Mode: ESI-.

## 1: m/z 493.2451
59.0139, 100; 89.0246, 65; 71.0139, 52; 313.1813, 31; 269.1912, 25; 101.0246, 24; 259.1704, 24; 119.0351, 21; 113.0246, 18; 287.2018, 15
Main product ions: 313.1813 C20H25O3-, 89.0246 C3H5O3-, 71.0139 C3H3O2-, 59.0139 C2H3O2-. Level 3: related to the [M-H]- ion of a known compound, CC(C)=CCc1cc(OC2OC(CO)C(O)C(O)C2O)cc(CC=C(C)C)c1C(O)C(=O)O, with +C2H4 (+28.0313 Da). Formula C26H38O9, [M-H]-. The formula is firmer than the structure. Collision energy 27.5.

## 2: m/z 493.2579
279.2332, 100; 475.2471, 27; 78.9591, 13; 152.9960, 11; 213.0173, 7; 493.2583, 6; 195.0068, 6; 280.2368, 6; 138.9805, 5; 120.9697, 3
Fragment formulas: 475.2471 C23H40O8P-, 279.2332 C18H31O2-. The ion is C23H42O9P-. Collision energy 27.5.

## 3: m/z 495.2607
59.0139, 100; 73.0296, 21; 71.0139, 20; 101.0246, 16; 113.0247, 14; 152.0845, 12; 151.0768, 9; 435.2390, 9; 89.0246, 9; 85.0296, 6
Ion C26H39O9-, likely [M-H]- of C26H40O9; structure open. Likely class: Prenol lipids. Collision energy 27.5.

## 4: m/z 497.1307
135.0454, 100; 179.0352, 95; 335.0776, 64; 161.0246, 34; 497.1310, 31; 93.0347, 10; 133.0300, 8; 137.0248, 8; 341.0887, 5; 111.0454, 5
Ion C22H25O13-, likely [M-H]- of C22H26O13; structure open. Collision energy 27.5.

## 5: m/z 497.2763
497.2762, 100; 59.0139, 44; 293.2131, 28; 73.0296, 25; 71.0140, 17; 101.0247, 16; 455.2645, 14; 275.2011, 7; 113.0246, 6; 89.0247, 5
Ion C26H41O9-, likely [M-H]- of C26H42O9; structure open. Collision energy 27.5.

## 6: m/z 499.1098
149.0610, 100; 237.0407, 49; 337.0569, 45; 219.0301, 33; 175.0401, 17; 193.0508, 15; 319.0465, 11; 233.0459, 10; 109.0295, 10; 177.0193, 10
Fragments: 237.0407 C11H9O6-, 149.0610 C9H9O2-. Ion C21H23O14-, likely [M-H]- of C21H24O14; structure open. Collision energy 27.5.

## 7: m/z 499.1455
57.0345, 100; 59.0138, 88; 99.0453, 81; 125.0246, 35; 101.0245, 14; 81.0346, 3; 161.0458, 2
Main product ions: 99.0453 C5H7O2-, 59.0138 C2H3O2-, 57.0345 C3H5O-. Ion C22H27O13-, likely [M-H]- of C22H28O13; structure open. Collision energy 27.5.

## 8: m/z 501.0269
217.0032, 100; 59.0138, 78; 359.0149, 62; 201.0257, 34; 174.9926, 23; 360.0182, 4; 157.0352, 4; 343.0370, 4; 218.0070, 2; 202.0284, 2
Unknown. Collision energy 27.5.

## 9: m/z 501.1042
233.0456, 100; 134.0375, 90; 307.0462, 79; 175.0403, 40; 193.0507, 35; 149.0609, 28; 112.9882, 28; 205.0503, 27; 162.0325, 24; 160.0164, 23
The ion is C24H21O12-. Collision energy 27.5.

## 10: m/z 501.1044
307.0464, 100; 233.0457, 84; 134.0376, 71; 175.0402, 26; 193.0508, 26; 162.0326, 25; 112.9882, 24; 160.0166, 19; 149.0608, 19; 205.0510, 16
The ion is C24H21O12-. Collision energy 27.5.

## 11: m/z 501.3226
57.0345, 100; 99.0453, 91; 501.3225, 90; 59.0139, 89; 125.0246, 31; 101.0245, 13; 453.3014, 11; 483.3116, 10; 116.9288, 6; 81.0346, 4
The ion is C30H45O6-. Collision energy 27.5.

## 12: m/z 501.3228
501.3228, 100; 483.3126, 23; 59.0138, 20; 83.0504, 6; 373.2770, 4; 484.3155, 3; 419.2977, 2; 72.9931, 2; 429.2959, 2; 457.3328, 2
Assigned ions: 483.3126 C30H43O5-, 59.0138 C2H3O2-. The ion is C30H45O6-. Collision energy 27.5.

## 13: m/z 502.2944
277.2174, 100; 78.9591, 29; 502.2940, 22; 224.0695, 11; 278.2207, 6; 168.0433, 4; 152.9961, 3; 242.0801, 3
Ion C25H45NO7P-, likely [M-H]- of C25H46NO7P; structure open. Likely class: Glycerophospholipids. Collision energy 27.5.
Possible structures for C25H46NO7P [M-H]- (probability): CCC=CCC=CCC=CCCCCCCCC(=O)OCC(O)COP(=O)(O)OCCN(C)C 0.43 | other 0.57

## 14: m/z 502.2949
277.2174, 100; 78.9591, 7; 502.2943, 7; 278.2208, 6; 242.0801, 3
Ion C25H45NO7P-, likely [M-H]- of C25H46NO7P; structure open. Likely class: Glycerophospholipids. Collision energy 27.5.
Possible structures for C25H46NO7P [M-H]- (probability): CCC=CCC=CCC=CCCCCCCCC(=O)OCC(O)COP(=O)(O)OCCN(C)C 0.43 | other 0.57

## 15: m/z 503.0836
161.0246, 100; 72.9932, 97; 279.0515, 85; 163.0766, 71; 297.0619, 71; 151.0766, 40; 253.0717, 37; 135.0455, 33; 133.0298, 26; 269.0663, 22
Main product ions: 161.0246 C9H5O3-, 72.9932 C2HO3-. Tentative composition C23H19O13-. Collision energy 27.5.

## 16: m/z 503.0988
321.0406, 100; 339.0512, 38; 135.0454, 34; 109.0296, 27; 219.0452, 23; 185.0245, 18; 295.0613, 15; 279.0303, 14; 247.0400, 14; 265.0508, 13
Ion C27H19O10-, likely [M-H]- of C27H20O10; structure open. Collision energy 27.5.

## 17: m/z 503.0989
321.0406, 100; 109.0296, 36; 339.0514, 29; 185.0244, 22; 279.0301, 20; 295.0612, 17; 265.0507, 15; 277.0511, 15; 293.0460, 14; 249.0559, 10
Ion C27H19O10-, likely [M-H]- of C27H20O10; structure open. Collision energy 27.5.

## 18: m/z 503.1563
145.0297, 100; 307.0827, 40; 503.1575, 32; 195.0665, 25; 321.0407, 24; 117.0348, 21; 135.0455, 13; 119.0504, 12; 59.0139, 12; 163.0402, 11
The ion is C25H27O11-. Collision energy 27.5.

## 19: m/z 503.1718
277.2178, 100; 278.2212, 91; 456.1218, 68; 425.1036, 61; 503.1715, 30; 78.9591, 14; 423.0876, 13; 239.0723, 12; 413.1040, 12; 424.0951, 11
Not annotated. Collision energy 27.5.

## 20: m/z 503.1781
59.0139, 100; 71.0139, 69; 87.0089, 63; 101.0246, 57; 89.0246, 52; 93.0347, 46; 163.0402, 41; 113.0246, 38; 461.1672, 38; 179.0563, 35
Fragments: 87.0089 C3H3O3-, 71.0139 C3H3O2-, 59.0139 C2H3O2-. Ion C22H31O13-, likely [M-H]- of C22H32O13; structure open. Collision energy 27.5.

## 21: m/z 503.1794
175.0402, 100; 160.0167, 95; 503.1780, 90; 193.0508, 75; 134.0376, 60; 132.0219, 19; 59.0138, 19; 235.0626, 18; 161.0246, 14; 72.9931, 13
Assigned ions: 193.0508 C10H9O4-, 175.0402 C10H7O3-, 161.0246 C9H5O3-, 72.9931 C2HO3-, 59.0138 C2H3O2-. Ion C22H31O13-, likely [M-H]- of C22H32O13; structure open. Likely class: Fatty Acyls. Collision energy 27.5.

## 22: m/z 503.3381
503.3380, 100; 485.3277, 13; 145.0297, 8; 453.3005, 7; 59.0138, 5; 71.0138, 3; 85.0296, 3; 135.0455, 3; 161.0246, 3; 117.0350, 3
The ion is C30H47O6-. Likely class: Prenol lipids. Collision energy 27.5.

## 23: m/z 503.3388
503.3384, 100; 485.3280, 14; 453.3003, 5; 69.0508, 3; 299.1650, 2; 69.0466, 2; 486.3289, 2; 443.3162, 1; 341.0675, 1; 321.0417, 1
Main product ions: 485.3280 C30H45O5-, 453.3003 C29H41O4-, 299.1650 C19H23O3-. The ion is C30H47O6-. Collision energy 27.5.

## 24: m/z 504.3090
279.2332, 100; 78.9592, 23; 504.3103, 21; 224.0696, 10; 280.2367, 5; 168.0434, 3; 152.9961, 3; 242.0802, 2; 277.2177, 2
Ion C25H47NO7P-, likely [M-H]- of C25H48NO7P; structure open. Likely class: Glycerophospholipids. Collision energy 27.5.
Possible structures for C25H48NO7P [M-H]- (probability): CCCCCC=CCC=CCCCCCCCC(=O)OCC(O)COP(=O)(O)OCCN(C)C (in silico) 0.13 | CCCCCC=CCC=CCCCCCCCC(=O)OC(CO)COP(=O)(O)OCCN(C)C 0.13 | other 0.74

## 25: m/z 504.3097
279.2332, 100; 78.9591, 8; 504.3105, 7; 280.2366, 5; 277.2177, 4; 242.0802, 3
Ion C25H47NO7P-, likely [M-H]- of C25H48NO7P; structure open. Likely class: Glycerophospholipids. Collision energy 27.5.
Possible structures for C25H48NO7P [M-H]- (probability): CCCCCC=CCC=CCCCCCCCC(=O)OCC(O)COP(=O)(O)OCCN(C)C (in silico) 0.13 | CCCCCC=CCC=CCCCCCCCC(=O)OC(CO)COP(=O)(O)OCCN(C)C 0.13 | other 0.74

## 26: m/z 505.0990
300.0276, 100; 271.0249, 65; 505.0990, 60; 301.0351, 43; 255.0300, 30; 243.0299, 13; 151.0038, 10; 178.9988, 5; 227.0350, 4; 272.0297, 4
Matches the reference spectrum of Quercetin-3-O-glucosyl-6''-acetate. Formula C23H22O13, ion [M-H]-, structure CC(=O)OCC1OC(Oc2c(-c3ccc(O)c(O)c3)oc3cc(O)cc(O)c3c2=O)C(O)C(O)C1O. Stereochemistry is not determined. Belongs to Phenylpropanoids and polyketides / Flavonoids. Collision energy 27.5.

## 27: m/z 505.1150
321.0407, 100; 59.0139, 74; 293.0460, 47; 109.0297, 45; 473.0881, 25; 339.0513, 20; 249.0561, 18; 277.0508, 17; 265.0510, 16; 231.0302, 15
Level 3: related to the [M-H]- ion of Monomethyl lithospermate, COC(=O)C1c2c(C=CC(=O)OC(Cc3ccc(O)c(O)c3)C(=O)O)ccc(O)c2OC1c1ccc(O)c(O)c1, with -CH2O2 (-46.0055 Da). Formula C27H22O10, [M-H]-. The scaffold is a hypothesis. Collision energy 27.5.

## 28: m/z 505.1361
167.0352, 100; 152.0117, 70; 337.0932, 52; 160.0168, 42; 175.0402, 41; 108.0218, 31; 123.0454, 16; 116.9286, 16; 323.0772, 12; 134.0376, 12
Fragments: 337.0932 C16H17O8-, 175.0402 C10H7O3-, 167.0352 C8H7O4-. The ion is C24H25O12-. Likely class: Tannins. Collision energy 27.5.

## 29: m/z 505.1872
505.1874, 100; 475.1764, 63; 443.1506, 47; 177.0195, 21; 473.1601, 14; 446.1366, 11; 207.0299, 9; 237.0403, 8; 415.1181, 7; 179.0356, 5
Ion C29H29O8-, likely [M-H]- of C29H30O8; structure open. Collision energy 27.5.

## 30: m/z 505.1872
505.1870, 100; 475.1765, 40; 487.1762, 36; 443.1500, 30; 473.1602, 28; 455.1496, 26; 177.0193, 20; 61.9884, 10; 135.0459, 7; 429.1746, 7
The ion is C29H29O8-. Collision energy 27.5.

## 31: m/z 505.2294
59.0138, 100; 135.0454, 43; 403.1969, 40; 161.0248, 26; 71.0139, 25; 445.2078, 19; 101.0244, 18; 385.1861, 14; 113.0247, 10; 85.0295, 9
Fragments: 135.0454 C8H7O2-, 59.0138 C2H3O2-. The ion is C23H37O12-. Collision energy 27.5.

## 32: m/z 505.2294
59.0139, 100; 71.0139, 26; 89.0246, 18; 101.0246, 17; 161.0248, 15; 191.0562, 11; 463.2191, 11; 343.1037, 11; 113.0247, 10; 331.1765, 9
Assigned ions: 89.0246 C3H5O3-, 71.0139 C3H3O2-, 59.0139 C2H3O2-. The ion is C23H37O12-. Collision energy 27.5.

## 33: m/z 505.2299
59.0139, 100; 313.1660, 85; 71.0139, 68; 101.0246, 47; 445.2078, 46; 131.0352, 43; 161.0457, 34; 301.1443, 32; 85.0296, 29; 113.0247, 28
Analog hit: a known compound | CC1(C)C2CC=C(COC3OC(COC4OCC(O)(CO)C4O)C(O)C(O)C3O)C1C2 | [M+HCOO]- | delta +14.0157 | +CH2. Formula C22H36O10, [M+HCOO]-. The link is tentative. Collision energy 27.5.

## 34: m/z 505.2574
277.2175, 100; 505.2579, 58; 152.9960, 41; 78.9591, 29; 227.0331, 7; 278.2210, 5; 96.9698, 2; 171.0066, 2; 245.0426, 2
Fragment formulas: 277.2175 C18H29O2-, 227.0331 C6H12O7P-, 152.9960 C3H6O5P-, 78.9591 O3P-. Level 3: LPG 18:3 | C24H43O9P | [M-H]-. Collision energy 27.5.

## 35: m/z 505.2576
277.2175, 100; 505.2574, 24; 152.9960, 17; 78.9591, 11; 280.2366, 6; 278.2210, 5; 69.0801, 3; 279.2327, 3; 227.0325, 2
Fragment formulas: 277.2175 C18H29O2-, 152.9960 C3H6O5P-. Lipid: LPG 18:3 (C24H43O9P, [M-H]-). Collision energy 27.5.

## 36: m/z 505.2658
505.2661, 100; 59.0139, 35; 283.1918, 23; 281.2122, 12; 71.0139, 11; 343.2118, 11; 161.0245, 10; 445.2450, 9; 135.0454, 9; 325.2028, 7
Peaks explained: 283.1918 C16H27O4-, 281.2122 C17H29O3-, 71.0139 C3H3O2-, 59.0139 C2H3O2-. Tentative composition C24H41O11-. Collision energy 27.5.

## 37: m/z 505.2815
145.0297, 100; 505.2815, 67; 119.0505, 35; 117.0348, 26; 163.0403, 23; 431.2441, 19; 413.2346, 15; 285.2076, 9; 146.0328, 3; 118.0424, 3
The ion is C28H41O8-. Likely class: Cinnamic acids and derivatives. Collision energy 27.5.

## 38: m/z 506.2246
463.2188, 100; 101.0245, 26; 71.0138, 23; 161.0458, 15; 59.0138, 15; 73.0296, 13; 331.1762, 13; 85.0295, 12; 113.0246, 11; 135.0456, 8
Tentative composition C22H36NO12-. Collision energy 27.5.
